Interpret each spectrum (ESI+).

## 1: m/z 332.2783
strong (>30%): 74.0234 [C2H4NO2+] 250.2521 [C17H32N+ loss of CH6O4] 268.2627 [C17H34NO+ loss of CH2O2 + H2O] 296.2573 [C18H34NO2+ loss of 2 H2O] 314.2678 [C18H36NO3+ loss of H2O]
medium (5-30%): 60.0445 [C2H6NO+] 81.0696 [C6H9+] 95.0852 [C7H11+] 121.1008 [C9H13+] 167.1062 [C10H15O2+] 251.2564 269.0806 285.0749 315.2710
Best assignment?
Likely formula C18H37NO4 ([M+H]+, ion C18H38NO4+). Retention 291 s.
Possible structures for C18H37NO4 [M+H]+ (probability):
Simplifungin, CCCCCCC(O)CCCCCCCCC(O)C(N)C(=O)O 10%
CCCCCCCCCCCCCC(O)CC(O)C(N)C(=O)O (in silico) 3%
something else 87%

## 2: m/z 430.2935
strong (>30%): 72.0806 [C4H10N+] 214.1066 [C10H16NO4+] 412.2831 [C26H38NO3+ loss of H2O]
medium (5-30%): 58.0652 [C3H8N+] 170.1170 [C9H16NO2+] 182.1171 [C10H16NO2+] 253.1944 [C19H25+] 257.0800 271.2048 [C19H27O+] 312.1691 358.2366 [C22H32NO3+ loss of C4H8O] 394.2730 [C26H36NO2+ loss of 2 H2O] 413.2906 [C26H39NO3+•] 430.2977 [precursor]
What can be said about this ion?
The ion is C26H40NO4+. Retention 292 s.

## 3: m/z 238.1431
strong (>30%): 178.1221 [C11H16NO+ loss of C2H4O2] 198.1118 [C10H16NO3+ loss of C3H4] 238.1430 [precursor]
medium (5-30%): 153.0905 [C9H13O2+ loss of C4H7NO] 179.1255 181.0853 [C10H13O3+ loss of C3H7N] 197.0803
weak (<5%): 109.0645 125.0229 125.0593 137.0594 139.0386 142.0495 180.1012
Identity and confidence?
The ion is C13H20NO3+. Retention 293 s.

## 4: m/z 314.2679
strong (>30%): 74.0234 [C2H4NO2+] 250.2520 [C17H32N+ loss of CH2O2 + H2O] 268.2626 [C17H34NO+ loss of CH2O2] 273.0748 296.2572 [C18H34NO2+ loss of H2O] 314.2677 [precursor]
medium (5-30%): 67.0541 [C5H7+] 69.0697 [C5H9+] 81.0696 [C6H9+] 83.0852 [C6H11+] 95.0852 [C7H11+] 109.1008 [C8H13+] 121.1008 [C9H13+] 135.1163 [C10H15+]
Annotation?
The ion is C18H36NO3+. May be an in-source fragment of scan 1. Retention 293 s.

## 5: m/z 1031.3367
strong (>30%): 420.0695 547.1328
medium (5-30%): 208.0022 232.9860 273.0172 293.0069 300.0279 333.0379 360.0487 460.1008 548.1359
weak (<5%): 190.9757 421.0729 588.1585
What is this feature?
Not annotated. Retention 293 s.

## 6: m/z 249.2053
strong (>30%): 59.0492 [C3H7O+]
medium (5-30%): 57.0700 [C4H9+] 81.0697 [C6H9+] 95.0853 [C7H11+] 115.1115 [C7H15O+]
weak (<5%): 56.0497 67.0542 [C5H7+] 69.0698 107.0852 109.1009 110.9896 117.0907 121.1008 173.1531
What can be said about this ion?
Likely formula C13H28O4 ([M+H]+, ion C13H29O4+). Likely class: Organooxygen compounds. Retention 294 s.
Possible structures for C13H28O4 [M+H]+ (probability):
2-[2-(2-butoxypropoxy)propoxy]propan-1-ol, CCCCOC(C)COC(C)COC(C)CO 6%
3-[3-(3-butoxypropoxy)propoxy]propan-1-ol, CCCCOCCCOCCCOCCCO 6%
something else 88%

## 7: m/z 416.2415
strong (>30%): 58.0653 [C3H8N+] 81.0696 [C6H9+] 152.0338 [C7H6NO3+] 159.1164 [C12H15+] 170.0445 [C7H8NO4+] 173.1320 [C13H17+] 188.0549 [C7H10NO5+] 210.1118 [C11H16NO3+] 229.1946 [C17H25+] 312.1694 370.2358 [C23H32NO3+ loss of CH2O2] 398.2273 399.3235 416.2447 [precursor]
Best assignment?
Likely formula C24H33NO5 ([M+H]+, ion C24H34NO5+). Retention 294 s.

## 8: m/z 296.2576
strong (>30%): 250.2522 [C17H32N+ loss of CH2O2] 296.2574 [precursor]
medium (5-30%): 67.0542 [C5H7+] 69.0698 [C5H9+] 74.0235 [C2H4NO2+] 81.0697 [C6H9+] 83.0853 [C6H11+] 95.0853 [C7H11+] 107.0853 [C8H11+] 109.1009 [C8H13+] 121.1009 [C9H13+] 135.1165 [C10H15+] 191.1061 251.2560
Annotation?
The ion is C18H34NO2+. Possibly an in-source product of scan 4. Retention 295 s.

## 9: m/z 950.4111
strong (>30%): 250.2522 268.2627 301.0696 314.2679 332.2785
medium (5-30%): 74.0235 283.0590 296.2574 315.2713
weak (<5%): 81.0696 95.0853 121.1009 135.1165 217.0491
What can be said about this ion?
No confident match or formula. Retention 296 s.

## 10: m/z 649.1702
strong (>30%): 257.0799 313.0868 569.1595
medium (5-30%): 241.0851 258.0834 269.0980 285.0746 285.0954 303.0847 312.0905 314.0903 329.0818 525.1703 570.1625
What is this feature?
Unknown. Retention 296 s.

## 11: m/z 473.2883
strong (>30%): 69.0698 [C5H9+] 123.1165 [C9H15+] 285.1476 [C18H21O3+] 473.2901 [precursor]
medium (5-30%): 71.0490 [C4H7O+] 81.0697 [C6H9+] 83.0853 [C6H11+] 95.0853 [C7H11+] 107.0853 [C8H11+] 135.1165 [C10H15+] 225.1270 [C16H17O+] 267.1371 [C18H19O2+] 286.1544 313.1424 [C19H21O4+]
Which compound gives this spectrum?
The ion is C28H41O6+. Retention 297 s.

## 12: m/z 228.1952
strong (>30%): 81.0697 [C6H9+] 83.0853 [C6H11+] 95.0853 [C7H11+] 97.1010 [C7H13+] 109.1009 [C8H13+] 175.1477 [C13H19+ loss of 2 H2O + NH3] 193.1583 [C13H21O+ loss of H2O + NH3]
medium (5-30%): 55.0544 [C4H7+] 67.0542 [C5H7+] 69.0698 [C5H9+] 119.0852 [C9H11+] 133.1009 [C10H13+ loss of C3H13NO2] 147.1163 [C11H15+ loss of C2H11NO2] 228.1955 [precursor]
Best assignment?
The ion is C13H26NO2+. Likely class: Fatty Acyls. Retention 297 s.

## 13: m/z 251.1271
strong (>30%): 141.0543 [C7H9O3+] 251.1271 [precursor]
medium (5-30%): 59.0493 [C3H7O+] 81.0697 [C6H9+] 83.0489 [C5H7O+] 95.0853 [C7H11+] 111.0802 [C7H11O+] 115.0750 [C6H11O2+] 139.0387 [C7H7O3+] 175.1113 [C12H15O+ loss of C2H4O3] 177.0905 [C11H13O2+ loss of C3H6O2] 191.0698 [C11H11O3+ loss of C3H8O] 205.0853 [C12H13O3+ loss of C2H6O] 233.0803
What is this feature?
Likely formula C14H18O4 ([M+H]+, ion C14H19O4+). Retention 298 s.

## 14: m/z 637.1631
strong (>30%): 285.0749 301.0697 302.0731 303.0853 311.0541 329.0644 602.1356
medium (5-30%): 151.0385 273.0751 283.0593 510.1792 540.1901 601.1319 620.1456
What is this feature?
No annotation. Retention 299 s.

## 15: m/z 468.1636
strong (>30%): 273.0750 [C15H13O5+] 285.0748 [C16H13O5+] 303.0854 [C16H15O6+]
medium (5-30%): 229.0853 [C14H13O3+] 257.0801 [C15H13O4+] 259.0957 [C15H15O4+] 274.0785 304.0888 450.1540 [C25H24NO7+ loss of H2O]
weak (<5%): 132.0805 [C9H10N+] 213.0905 241.0849 286.0780 301.0701 [C16H13O6+]
Best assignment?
The ion is C25H26NO8+. Retention 301 s.

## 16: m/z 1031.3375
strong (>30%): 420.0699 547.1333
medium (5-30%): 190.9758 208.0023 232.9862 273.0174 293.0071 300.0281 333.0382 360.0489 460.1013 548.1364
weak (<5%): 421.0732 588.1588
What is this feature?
No annotation. Retention 303 s.

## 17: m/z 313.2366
strong (>30%): 71.0854 [C5H11+] 99.0802 [C6H11O+] 141.1270 266.2472 277.2154 [C18H29O2+ loss of 2 H2O] 295.2259 [C18H31O3+ loss of H2O]
medium (5-30%): 67.0542 [C5H7+] 81.0697 [C6H9+] 93.0697 [C7H9+] 95.0853 [C7H11+] 109.1009 [C8H13+] 135.1165 [C10H15+] 163.1112 [C11H15O+] 169.1218 [C10H17O2+]
Which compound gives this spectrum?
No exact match. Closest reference: FA 18:2;O ([M+H]+ 297.2424), shifted by +15.9949 (+O). 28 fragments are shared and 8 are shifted. Ion C18H33O4+, neutral C18H32O4. The scaffold is a hypothesis. Retention 304 s.

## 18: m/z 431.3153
strong (>30%): 253.1943 [C19H25+] 271.2048 [C19H27O+] 413.3036 [C27H41O3+ loss of H2O]
medium (5-30%): 85.0645 [C5H9O+] 107.0852 [C8H11+] 109.1009 [C8H13+] 113.0594 [C6H9O2+] 121.1008 [C9H13+] 147.1164 [C11H15+] 157.1007 [C12H13+] 159.1163 [C12H15+] 272.2082 355.2619 [C24H35O2+ loss of C3H8O2] 431.3139 [precursor]
What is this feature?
Likely formula C27H42O4 ([M+H]+, ion C27H43O4+). Likely class: Steroids and steroid derivatives. Retention 304 s.

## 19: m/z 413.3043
strong (>30%): 253.1943 [C19H25+]
medium (5-30%): 85.0645 109.1009 [C8H13+] 121.1008 [C9H13+] 147.1164 [C11H15+] 157.1007 [C12H13+] 159.1163 [C12H15+] 171.1163 [C13H15+] 254.1976 271.2048 [C19H27O+] 337.2513 395.2930 [C27H39O2+ loss of H2O] 413.3036 [precursor]
weak (<5%): 145.1007 [C11H13+]
Best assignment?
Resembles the [M+H-H2O]+ spectrum of diosgenin (CC1CCC2(OC1)OC1CC3C4CC=C5CC(O)CCC5(C)C4CCC3(C)C1C2C, m/z 397.3101); the precursor differs by +O. 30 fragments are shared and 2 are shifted. That gives C27H41O3+. The formula is firmer than the structure. May be an in-source fragment of scan 18. Retention 304 s.

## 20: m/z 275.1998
strong (>30%): 275.1998 [precursor]
medium (5-30%): 81.0697 [C6H9+] 93.0696 [C7H9+] 95.0853 [C7H11+] 109.1009 [C8H13+] 119.0852 [C9H11+] 121.1008 [C9H13+] 133.1009 [C10H13+] 147.1164 [C11H15+] 161.1320 [C12H17+] 215.1788 [C16H23+ loss of C2H4O2] 239.1787 [C18H23+ loss of 2 H2O] 257.0807 257.1892 [C18H25O+ loss of H2O]
What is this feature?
The ion is C18H27O2+. Likely class: Fatty Acyls. Retention 305 s.

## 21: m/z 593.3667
strong (>30%): 157.1007 [C12H13+] 253.1944 [C19H25+] 271.2050 [C19H27O+]
medium (5-30%): 85.0282 [C4H5O2+] 85.0646 [C5H9O+] 109.1009 [C8H13+] 121.1009 [C9H13+] 127.0386 [C6H7O3+] 133.1008 [C10H13+] 147.1164 [C11H15+] 159.1164 [C12H15+] 254.1978 433.2570 [C25H37O6+] 575.3561 [C33H51O8+ loss of H2O]
What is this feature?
The ion is C33H53O9+. Retention 305 s.

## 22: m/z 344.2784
strong (>30%): 280.2627 [C18H34NO+ loss of CH2O2 + H2O] 298.2731 [C18H36NO2+ loss of CH2O2] 326.2679 [C19H36NO3+ loss of H2O] 344.2784 [precursor]
medium (5-30%): 85.1009 [C6H13+] 88.0391 [C3H6NO2+] 95.0853 [C7H11+] 113.0958 [C7H13O+] 241.2154 [C15H29O2+] 281.2685 282.2784 [C18H36NO+ loss of CH2O3]
weak (<5%): 58.0653 [C3H8N+] 299.2763 327.2712
Identity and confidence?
The ion is C19H38NO4+. Retention 307 s.

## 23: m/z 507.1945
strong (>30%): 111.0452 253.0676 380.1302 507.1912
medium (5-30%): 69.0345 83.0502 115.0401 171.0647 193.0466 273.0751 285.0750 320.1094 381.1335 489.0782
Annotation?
Not annotated. Retention 308 s.

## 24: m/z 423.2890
strong (>30%): 69.0698 [C5H9+] 81.0696 [C6H9+] 95.0853 [C7H11+] 107.0852 [C8H11+] 111.1165 [C8H15+] 121.1008 [C9H13+] 123.1164 [C9H15+] 139.1114 [C9H15O+] 173.0956 [C12H13O+] 199.1113 [C14H15O+] 265.1580 [C19H21O+] 267.1735 [C19H23O+] 405.2786 [C28H37O2+ loss of H2O] 423.2888 [precursor]
Identity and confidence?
Ion formula probably C28H39O3+. Retention 309 s.

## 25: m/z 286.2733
strong (>30%): 113.0594 [C6H9O2+] 268.2628 [C17H34NO+ loss of H2O]
medium (5-30%): 69.0698 [C5H9+] 81.0697 [C6H9+] 95.0853 [C7H11+] 121.1009 [C9H13+] 250.2522 [C17H32N+ loss of 2 H2O] 258.0836 269.0804 269.2660 286.2732 [precursor]
weak (<5%): 93.0696 [C7H9+] 107.0852 [C8H11+] 135.1165 [C10H15+]
Annotation?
Likely formula C17H35NO2 ([M+H]+, ion C17H36NO2+). Retention 309 s.

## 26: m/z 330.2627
strong (>30%): 167.0335 266.2472 [C17H32NO+ loss of CH2O2 + H2O] 284.2577 [C17H34NO2+ loss of CH2O2] 303.0642 330.2630 [precursor]
medium (5-30%): 113.0958 [C7H13O+] 121.1009 [C9H13+] 125.0230 [C6H5O3+] 272.0673 287.0907 289.0702 312.0932 312.2522 [C18H34NO3+ loss of H2O] 312.2890
Identity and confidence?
Likely formula C18H35NO4 ([M+H]+, ion C18H36NO4+). Retention 310 s.
Possible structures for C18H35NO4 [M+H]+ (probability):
2-aminooctadecanedioic acid, NC(CCCCCCCCCCCCCCCC(=O)O)C(=O)O 18%
something else 82%

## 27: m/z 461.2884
strong (>30%): 85.0646 [C5H9O+] 113.0594 [C6H9O2+] 283.1686 [C19H23O2+] 385.2359 [C24H33O4+ loss of C3H8O2] 425.2668 [C27H37O4+ loss of 2 H2O] 443.2772 [C27H39O5+ loss of H2O] 461.2891 [precursor]
medium (5-30%): 67.0542 [C5H7+] 95.0490 [C6H7O+] 95.0853 [C7H11+] 107.0853 [C8H11+] 313.2159 [C21H29O2+] 407.2561 [C27H35O3+ loss of 3 H2O] 444.2788
What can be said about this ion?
The ion is C27H41O6+. Retention 311 s.

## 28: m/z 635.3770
strong (>30%): 187.0597 [C8H11O5+] 253.1944 [C19H25+]
medium (5-30%): 85.0282 [C4H5O2+] 85.0646 [C5H9O+] 109.0282 [C6H5O2+] 127.0387 [C6H7O3+] 147.1165 [C11H15+] 151.0386 [C8H7O3+] 157.1007 [C12H13+] 159.1165 [C12H15+] 271.2048 [C19H27O+] 285.0745 [C16H13O5+] 475.2683 [C27H39O7+] 617.3663 [C35H53O9+ loss of H2O]
Identity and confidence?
Likely formula C35H54O10 ([M+H]+, ion C35H55O10+). Retention 311 s.

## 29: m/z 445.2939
strong (>30%): 85.0646 [C5H9O+] 113.0594 [C6H9O2+] 267.1737 [C19H23O+] 297.2203 [C21H29O+] 351.2307 [C24H31O2+ loss of C3H10O3] 409.2722 [C27H37O3+ loss of 2 H2O] 427.2826 [C27H39O4+ loss of H2O] 445.2940 [precursor]
medium (5-30%): 67.0542 [C5H7+] 95.0489 [C6H7O+] 97.0646 [C6H9O+] 130.0495 285.1839 [C19H25O2+] 391.2621 [C27H35O2+ loss of 3 H2O]
What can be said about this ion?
The ion is C27H41O5+. Retention 312 s.

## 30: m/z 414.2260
strong (>30%): 105.0696 [C8H9+] 161.1320 [C12H17+] 162.0544 [C9H8NO2+] 164.0701 [C9H10NO2+] 190.0858 [C11H12NO2+] 208.0963 [C11H14NO3+] 253.1944 [C19H25+] 282.1844 [C19H24NO+] 324.1947 [C21H26NO2+ loss of C3H6O3]
medium (5-30%): 121.0645 [C8H9O+] 254.1977 271.2049 [C19H27O+] 296.1997 [C20H26NO+] 352.1894 [C22H26NO3+ loss of C2H6O2]
What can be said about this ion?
The ion is C24H32NO5+. Retention 313 s.

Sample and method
Source: Alternaria
MS platform: Q Exactive
Study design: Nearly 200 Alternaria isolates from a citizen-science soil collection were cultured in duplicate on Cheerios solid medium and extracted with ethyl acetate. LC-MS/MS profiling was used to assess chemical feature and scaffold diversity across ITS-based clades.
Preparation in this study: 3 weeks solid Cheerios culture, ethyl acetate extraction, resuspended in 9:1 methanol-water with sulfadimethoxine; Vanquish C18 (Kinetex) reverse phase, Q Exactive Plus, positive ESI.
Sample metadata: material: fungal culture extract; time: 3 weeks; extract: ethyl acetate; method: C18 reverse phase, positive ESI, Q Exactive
Project: Chemical and Genetic Fungal Diversity
Keywords: LCMS, ALTERNARIA
Repository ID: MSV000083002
